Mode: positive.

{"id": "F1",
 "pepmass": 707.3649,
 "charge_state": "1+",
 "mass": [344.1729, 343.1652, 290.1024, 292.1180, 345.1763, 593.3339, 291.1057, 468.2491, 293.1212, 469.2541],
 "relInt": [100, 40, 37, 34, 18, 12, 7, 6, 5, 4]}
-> Not annotated. RT = 239 s

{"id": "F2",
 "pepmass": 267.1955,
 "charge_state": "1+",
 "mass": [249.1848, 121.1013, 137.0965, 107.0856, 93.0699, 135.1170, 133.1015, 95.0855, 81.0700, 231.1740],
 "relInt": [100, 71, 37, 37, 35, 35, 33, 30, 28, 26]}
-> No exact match. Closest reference: FA 18:2;O3 ([M+H-2H2O]+ 293.2111), shifted by -26.0157 (-C2H2). (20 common, 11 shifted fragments) Ion formula C16H27O3+. The link is tentative. RT = 236 s.
Fragment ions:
  81.0700 C6H9+
  93.0699 C7H9+
  95.0855 C7H11+
  107.0856 C8H11+
  121.1013 C9H13+
  133.1015 C10H13+
  135.1170 C10H15+
  137.0965 C9H13O+
  231.1740 C16H23O+ (loss of 2 H2O)
  249.1848 C16H25O2+ (loss of H2O)

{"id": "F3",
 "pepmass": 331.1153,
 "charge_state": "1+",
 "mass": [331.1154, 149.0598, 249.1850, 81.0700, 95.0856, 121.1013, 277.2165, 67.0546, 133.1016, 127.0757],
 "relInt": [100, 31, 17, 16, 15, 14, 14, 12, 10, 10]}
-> C16H20NaO6+; most likely C16H20O6 as [M+Na]+. No structure assigned. This ion alone may not settle the call. Estimated probability 0.91. RT = 241 s.
Fragment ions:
  67.0546 C5H7+
  81.0700 C6H9+
  95.0856 C7H11+
  121.1013 C9H13+
  127.0757 C7H11O2+
  133.1016 C10H13+
  149.0598 C9H9O2+
  331.1154 precursor

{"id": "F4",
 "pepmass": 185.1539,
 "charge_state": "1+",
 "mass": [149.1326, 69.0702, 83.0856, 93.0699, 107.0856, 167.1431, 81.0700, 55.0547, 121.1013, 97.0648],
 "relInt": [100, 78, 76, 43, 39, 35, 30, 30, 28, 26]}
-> The ion is C11H21O2+. Estimated probability 1.00. RT = 235 s.
Fragment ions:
  55.0547 C4H7+
  69.0702 C5H9+
  81.0700 C6H9+
  83.0856 C6H11+
  93.0699 C7H9+ (loss of C4H12O2)
  97.0648 C6H9O+ (loss of C5H12O)
  107.0856 C8H11+ (loss of C3H10O2)
  121.1013 C9H13+ (loss of C2H8O2)
  149.1326 C11H17+ (loss of 2 H2O)
  167.1431 C11H19O+ (loss of H2O)

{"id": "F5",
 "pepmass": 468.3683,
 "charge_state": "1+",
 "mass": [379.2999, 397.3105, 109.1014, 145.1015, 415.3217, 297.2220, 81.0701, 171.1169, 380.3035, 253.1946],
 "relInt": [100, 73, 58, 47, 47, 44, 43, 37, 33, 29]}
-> C27H50NO5+; most likely C27H46O5 as [M+NH4]+. No structure assigned. Class: Steroids and steroid derivatives. Estimated probability 0.94. RT = 245 s.
Fragment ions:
  81.0701 C6H9+
  109.1014 C8H13+
  145.1015 C11H13+
  171.1169 C13H15+
  253.1946 C19H25+
  379.2999 C27H39O+ (loss of H11NO4)
  397.3105 C27H41O2+ (loss of H9NO3)
  415.3217 C27H43O3+ (loss of 2 H2O + NH3)

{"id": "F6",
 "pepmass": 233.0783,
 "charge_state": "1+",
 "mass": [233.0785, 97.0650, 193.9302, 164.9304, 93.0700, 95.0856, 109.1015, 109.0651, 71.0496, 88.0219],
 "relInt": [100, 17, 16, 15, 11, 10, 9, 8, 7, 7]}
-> C11H14NaO4+; most likely C11H14O4 as [M+Na]+. No structure assigned. This ion alone may not settle the call. Estimated probability 0.93. RT = 254 s.
Fragment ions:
  71.0496 C4H7O+
  93.0700 C7H9+
  95.0856 C7H11+
  97.0650 C6H9O+
  109.0651 C7H9O+
  109.1015 C8H13+
  233.0785 precursor

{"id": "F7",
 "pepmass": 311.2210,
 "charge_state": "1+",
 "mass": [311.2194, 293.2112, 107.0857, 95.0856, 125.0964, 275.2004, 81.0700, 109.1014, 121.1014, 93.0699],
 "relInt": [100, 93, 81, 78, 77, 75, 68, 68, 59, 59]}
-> Not annotated. RT = 244 s

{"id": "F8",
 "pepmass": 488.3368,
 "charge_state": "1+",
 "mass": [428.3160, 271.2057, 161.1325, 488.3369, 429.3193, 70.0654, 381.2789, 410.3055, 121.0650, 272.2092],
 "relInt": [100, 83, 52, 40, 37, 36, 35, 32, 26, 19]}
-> The ion is C29H46NO5+. Class: Steroids and steroid derivatives. Estimated probability 1.00. RT = 237 s.
Fragment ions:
  70.0654 C4H8N+
  121.0650 C8H9O+
  161.1325 C12H17+
  271.2057 C19H27O+
  381.2789 C26H37O2+
  410.3055 C27H40NO2+ (loss of C2H6O3)
  428.3160 C27H42NO3+ (loss of C2H4O2)
  488.3369 precursor

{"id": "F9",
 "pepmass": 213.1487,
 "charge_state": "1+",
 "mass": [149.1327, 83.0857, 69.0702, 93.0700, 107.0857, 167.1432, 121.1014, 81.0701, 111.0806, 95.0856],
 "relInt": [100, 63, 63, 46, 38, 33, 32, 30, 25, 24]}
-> [M+H-H2O]+ of Dodecanedioic acid (C12H22O4); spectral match. O=C(O)CCCCCCCCCCC(=O)O Chain isomers are possible. Belongs to Lipids and lipid-like molecules > Fatty Acyls. RT = 237 s.
Fragment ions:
  69.0702 C5H9+
  81.0701 C6H9+
  83.0857 C6H11+
  93.0700 C7H9+
  95.0856 C7H11+
  107.0857 C8H11+
  111.0806 C7H11O+
  121.1014 C9H13+ (loss of C3H8O3)
  149.1327 C11H17+ (loss of CH2O2 + H2O)
  167.1432 C11H19O+ (loss of CH2O2)

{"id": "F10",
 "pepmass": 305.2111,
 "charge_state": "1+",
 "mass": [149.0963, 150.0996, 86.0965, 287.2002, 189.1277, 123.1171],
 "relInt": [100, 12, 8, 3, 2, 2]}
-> C19H29O3+; most likely C19H28O3 as [M+H]+. No structure assigned. Estimated probability 0.97. RT = 252 s.
Fragment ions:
  149.0963 C10H13O+
Ranked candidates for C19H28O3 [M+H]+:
  Cc1cc(C)c2c(c1C)OC(C)(CCCC(C)C(=O)O)CC2 (in silico) (0.15)
  none of these (0.85)

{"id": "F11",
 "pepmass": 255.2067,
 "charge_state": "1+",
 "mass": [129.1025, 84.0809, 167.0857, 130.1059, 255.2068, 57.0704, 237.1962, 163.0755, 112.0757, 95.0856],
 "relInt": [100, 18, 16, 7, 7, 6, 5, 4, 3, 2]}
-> The ion is C14H27N2O2+. Class: Carboxylic acids and derivatives. Estimated probability 1.00. RT = 242 s.
Fragment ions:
  57.0704 C4H9+
  84.0809 C5H10N+
  129.1025 C6H13N2O+
  237.1962 C14H25N2O+ (loss of H2O)
  255.2068 precursor

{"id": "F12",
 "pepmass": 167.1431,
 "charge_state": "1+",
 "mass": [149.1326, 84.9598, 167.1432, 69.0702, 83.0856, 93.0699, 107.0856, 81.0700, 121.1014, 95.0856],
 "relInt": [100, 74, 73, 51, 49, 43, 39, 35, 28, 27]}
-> The ion is C11H19O+. Estimated probability 1.00. Possibly an in-source product of F9. RT = 234 s.
Fragment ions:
  69.0702 C5H9+ (loss of C6H10O)
  81.0700 C6H9+ (loss of C5H10O)
  83.0856 C6H11+ (loss of C5H8O)
  93.0699 C7H9+ (loss of C4H10O)
  95.0856 C7H11+ (loss of C4H8O)
  107.0856 C8H11+ (loss of C3H8O)
  121.1014 C9H13+ (loss of C2H6O)
  149.1326 C11H17+ (loss of H2O)
  167.1432 precursor

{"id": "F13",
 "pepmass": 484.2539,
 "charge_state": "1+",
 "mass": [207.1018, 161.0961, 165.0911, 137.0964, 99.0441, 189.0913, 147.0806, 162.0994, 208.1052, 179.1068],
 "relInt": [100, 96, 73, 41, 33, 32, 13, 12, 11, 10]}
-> C24H38NO9+; most likely C24H34O9 as [M+NH4]+. No structure assigned. Estimated probability 0.95. RT = 236 s.
Fragment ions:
  99.0441 C5H7O2+
  137.0964 C9H13O+
  147.0806 C10H11O+
  161.0961 C11H13O+
  165.0911 C10H13O2+
  179.1068 C11H15O2+
  189.0913 C12H13O2+
  207.1018 C12H15O3+

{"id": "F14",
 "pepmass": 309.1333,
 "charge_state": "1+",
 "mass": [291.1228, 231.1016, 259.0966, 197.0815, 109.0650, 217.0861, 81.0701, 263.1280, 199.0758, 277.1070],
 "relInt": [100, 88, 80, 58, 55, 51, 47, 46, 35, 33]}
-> C16H21O6+; most likely C16H20O6 as [M+H]+. No structure assigned. Estimated probability 0.81. RT = 240 s.
Fragment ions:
  81.0701 C6H9+
  109.0650 C7H9O+
  197.0815 C10H13O4+
  199.0758 C13H11O2+
  217.0861 C13H13O3+ (loss of C3H8O3)
  231.1016 C14H15O3+ (loss of C2H6O3)
  259.0966 C15H15O4+ (loss of CH6O2)
  263.1280 C15H19O4+ (loss of CH2O2)
  277.1070 C15H17O5+ (loss of CH4O)
  291.1228 C16H19O5+ (loss of H2O)
Ranked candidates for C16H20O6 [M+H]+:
  COC1=C(OC)C(=O)C(CC=C(C)CCC(=O)O)=C(C)C1=O (0.10)
  COC1=C(OC)C(=O)C(CCC2(C)CCC(=O)O2)=C(C)C1=O (0.07)
  COCC12C(=O)C(OC)=CC(=O)C1CC=C(C)C2CC(=O)O (0.05)
  none of these (0.78)

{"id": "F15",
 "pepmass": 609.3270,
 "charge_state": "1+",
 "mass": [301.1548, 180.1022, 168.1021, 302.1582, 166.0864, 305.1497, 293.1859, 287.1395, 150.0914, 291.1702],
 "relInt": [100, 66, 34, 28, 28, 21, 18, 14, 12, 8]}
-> C33H45N4O7+; most likely C33H44N4O7 as [M+H]+. No structure assigned. Class: Tetrapyrroles and derivatives. Estimated probability 0.96. RT = 238 s.
Fragment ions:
  150.0914 C9H12NO+
  166.0864 C9H12NO2+
  168.1021 C9H14NO2+
  180.1022 C10H14NO2+
  287.1395 C16H19N2O3+
  291.1702 C16H23N2O3+
  293.1859 C16H25N2O3+
  301.1548 C17H21N2O3+
  305.1497 C16H21N2O4+

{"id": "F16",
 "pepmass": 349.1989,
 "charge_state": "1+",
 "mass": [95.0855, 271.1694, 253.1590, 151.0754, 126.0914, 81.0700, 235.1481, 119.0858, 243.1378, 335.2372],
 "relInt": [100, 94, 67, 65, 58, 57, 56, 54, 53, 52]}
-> The ion is C18H30NaO5+. This ion alone may not settle the call. Estimated probability 0.96. RT = 244 s.
Fragment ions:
  81.0700 C6H9+
  95.0855 C7H11+
  119.0858 C9H11+
  151.0754 C9H11O2+
  243.1378 C16H19O2+
  253.1590 C18H21O+ (loss of H9NaO4)
  271.1694 C18H23O2+ (loss of H7NaO3)

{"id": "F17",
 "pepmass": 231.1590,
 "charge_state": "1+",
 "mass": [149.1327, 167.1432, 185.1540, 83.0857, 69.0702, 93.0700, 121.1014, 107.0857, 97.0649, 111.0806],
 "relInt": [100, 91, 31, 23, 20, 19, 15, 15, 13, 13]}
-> The ion is C12H23O4+. Class: Fatty Acyls. Estimated probability 1.00. RT = 237 s.
Fragment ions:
  69.0702 C5H9+
  83.0857 C6H11+
  93.0700 C7H9+
  97.0649 C6H9O+
  107.0857 C8H11+
  111.0806 C7H11O+
  121.1014 C9H13+
  149.1327 C11H17+ (loss of CH6O4)
  167.1432 C11H19O+ (loss of CH2O2 + H2O)
  185.1540 C11H21O2+ (loss of CH2O2)

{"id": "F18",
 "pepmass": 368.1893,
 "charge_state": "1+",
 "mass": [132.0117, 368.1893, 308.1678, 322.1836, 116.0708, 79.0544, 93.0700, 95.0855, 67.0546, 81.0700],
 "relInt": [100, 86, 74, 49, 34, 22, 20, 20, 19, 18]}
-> C19H30NO4S+; most likely C19H29NO4S as [M+H]+. No structure assigned. Estimated probability 0.91. RT = 241 s.
Fragment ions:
  67.0546 C5H7+
  79.0544 C6H7+
  81.0700 C6H9+
  93.0700 C7H9+
  95.0855 C7H11+
  116.0708 C5H10NO2+
  132.0117 C4H6NO2S+
  308.1678 C17H26NO2S+ (loss of C2H4O2)
  322.1836 C18H28NO2S+ (loss of CH2O2)
  368.1893 precursor

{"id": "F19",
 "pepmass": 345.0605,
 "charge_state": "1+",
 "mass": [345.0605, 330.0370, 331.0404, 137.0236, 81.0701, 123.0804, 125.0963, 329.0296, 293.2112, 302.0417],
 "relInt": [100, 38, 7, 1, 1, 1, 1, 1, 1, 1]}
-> The ion is C17H13O8+. Estimated probability 0.99. RT = 243 s.
Fragment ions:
  330.0370 C16H10O8+•
  345.0605 precursor

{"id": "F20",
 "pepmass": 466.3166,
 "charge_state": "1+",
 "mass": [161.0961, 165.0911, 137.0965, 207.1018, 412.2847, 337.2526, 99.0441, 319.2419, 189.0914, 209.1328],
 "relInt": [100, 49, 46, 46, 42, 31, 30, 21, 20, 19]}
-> glycocholic acid, CC(CCC(=O)NCC(=O)O)C1CCC2C3C(O)CC4CC(O)CCC4(C)C3CC(O)C12C or a close isomer (C26H43NO6, [M+H]+). Class: Steroids and steroid derivatives. Estimated probability 0.92. RT = 235 s.
Fragment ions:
  99.0441 C5H7O2+
  137.0965 C9H13O+
  161.0961 C11H13O+
  165.0911 C10H13O2+
  189.0914 C12H13O2+
  207.1018 C12H15O3+
  209.1328 C16H17+
  319.2419 C24H31+
  337.2526 C24H33O+
  412.2847 C26H38NO3+ (loss of 3 H2O)
Ranked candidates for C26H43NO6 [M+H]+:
  glycocholic acid, CC(CCC(=O)NCC(=O)O)C1CCC2C3C(O)CC4CC(O)CCC4(C)C3CC(O)C12C (0.09)
  CC(CCC(=O)NCC(=O)O)C1CCC2C3(O)CCC4CC(O)CCC4(C)C3CC(O)C12C (0.07)
  CC(CCC(=O)NCC(=O)O)C1CCC2C3CC(O)C4CC(O)CCC4(C)C3CC(O)C12C (0.04)
  none of these (0.80)
